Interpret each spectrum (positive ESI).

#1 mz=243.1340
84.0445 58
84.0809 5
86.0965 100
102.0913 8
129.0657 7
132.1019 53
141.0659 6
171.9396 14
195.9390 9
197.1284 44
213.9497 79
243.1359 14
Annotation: Ion formula C11H19N2O4+; adduct and structure open. Class: Carboxylic acids and derivatives. RT 141 s.
Possible structures (probability): Pyroglutamylleucine, CC(C)CC(NC(=O)C1CCC(=O)N1)C(=O)O as [M+H]+ (22%); CC(C)CC1NC(=O)C(CCC(=O)O)NC1=O as [M+H]+ (11%); Glu-Leu, CC(C)CC(NC(=O)C(N)CCC(=O)O)C(=O)O as [M+H-H2O]+ (6%); PyroglutamylIsoleucine, CCC(C)C(NC(=O)C1CCC(=O)N1)C(=O)O as [M+H]+ (4%); something else (57%)
Peaks: 243.1359 precursor; 197.1284 C10H17N2O2+; 141.0659 C6H9N2O2+; 132.1019 C6H14NO2+; 129.0657 C5H9N2O2+; 102.0913 C5H12NO+; 86.0965 C5H12N+; 84.0809 C5H10N+; 84.0445 C4H6NO+

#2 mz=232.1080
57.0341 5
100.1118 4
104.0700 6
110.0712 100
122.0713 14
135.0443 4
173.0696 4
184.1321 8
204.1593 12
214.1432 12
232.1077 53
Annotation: Ion formula C12H14N3O2+; adduct and structure open. RT 133 s.
Peaks: 232.1077 precursor; 135.0443 C8H7O2+; 122.0713 C6H8N3+; 110.0712 C5H8N3+; 104.0700 C4H10NO2+; 57.0341 C3H5O+

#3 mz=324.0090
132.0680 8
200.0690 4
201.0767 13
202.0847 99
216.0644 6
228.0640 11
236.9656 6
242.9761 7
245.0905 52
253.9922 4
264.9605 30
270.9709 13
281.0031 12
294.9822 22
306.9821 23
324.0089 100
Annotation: C11H11BrN5O2+; most likely C11H10BrN5O2 as [M+H]+. No structure assigned. Class: Pyrroloazepines. RT 125 s.
Possible structures for C11H10BrN5O2 [M+H]+ (probability): 10Z-Hymenialdisine, NC1=NC(=O)C(=C2CCNC(=O)c3[nH]c(Br)cc32)N1 (30%); Nc1nc(O)c(C2=CCNC(=O)c3[nH]cc(Br)c32)[nH]1 (19%); something else (51%)
Peaks: 324.0089 precursor; 306.9821 C11H8BrN4O2+; 294.9822 C10H8BrN4O2+; 281.0031 C10H10BrN4O+; 270.9709 C7H6BrN5O2+•; 264.9605 C10H6BrN2O2+; 253.9922 C9H9BrN3O+; 245.0905 C11H11N5O2+•; 242.9761 C8H8BrN2O2+; 236.9656 C9H6BrN2O+; 228.0640 C11H8N4O2+•; 202.0847 C10H10N4O+•; 201.0767 C10H9N4O+

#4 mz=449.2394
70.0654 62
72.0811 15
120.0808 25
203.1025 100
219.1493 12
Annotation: C22H33N4O6+; most likely C22H32N4O6 as [M+H]+. No structure assigned. RT 136 s.
Possible structures for C22H32N4O6 [M+H]+ (probability): CC(C)C(N)C(=O)NC(Cc1ccccc1)C(=O)N1CCCC1C(=O)NC(CO)C(=O)O (in silico) (21%); something else (79%)
Peaks: 219.1493 C13H19N2O+; 203.1025 C8H15N2O4+; 120.0808 C8H10N+; 72.0811 C4H10N+; 70.0654 C4H8N+

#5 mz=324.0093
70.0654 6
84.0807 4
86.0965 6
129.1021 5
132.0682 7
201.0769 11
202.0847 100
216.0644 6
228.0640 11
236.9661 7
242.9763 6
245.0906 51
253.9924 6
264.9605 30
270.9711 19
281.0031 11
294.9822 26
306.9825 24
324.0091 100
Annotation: C11H11BrN5O2+; most likely C11H10BrN5O2 as [M+H]+. No structure assigned. Class: Pyrroloazepines. RT 147 s.
Possible structures for C11H10BrN5O2 [M+H]+ (probability): 10Z-Hymenialdisine, NC1=NC(=O)C(=C2CCNC(=O)c3[nH]c(Br)cc32)N1 (30%); Nc1nc(O)c(C2=CCNC(=O)c3[nH]cc(Br)c32)[nH]1 (19%); something else (51%)
Peaks: 324.0091 precursor; 306.9825 C11H8BrN4O2+; 294.9822 C10H8BrN4O2+; 281.0031 C10H10BrN4O+; 264.9605 C10H6BrN2O2+; 253.9924 C9H9BrN3O+; 245.0906 C11H11N5O2+•; 242.9763 C8H8BrN2O2+; 236.9661 C9H6BrN2O+; 228.0640 C11H8N4O2+•; 202.0847 C10H10N4O+•; 201.0769 C10H9N4O+; 70.0654 C4H8N+

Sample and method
Source given for the study: environmental samples
MS platform: Q Exactive
Preparation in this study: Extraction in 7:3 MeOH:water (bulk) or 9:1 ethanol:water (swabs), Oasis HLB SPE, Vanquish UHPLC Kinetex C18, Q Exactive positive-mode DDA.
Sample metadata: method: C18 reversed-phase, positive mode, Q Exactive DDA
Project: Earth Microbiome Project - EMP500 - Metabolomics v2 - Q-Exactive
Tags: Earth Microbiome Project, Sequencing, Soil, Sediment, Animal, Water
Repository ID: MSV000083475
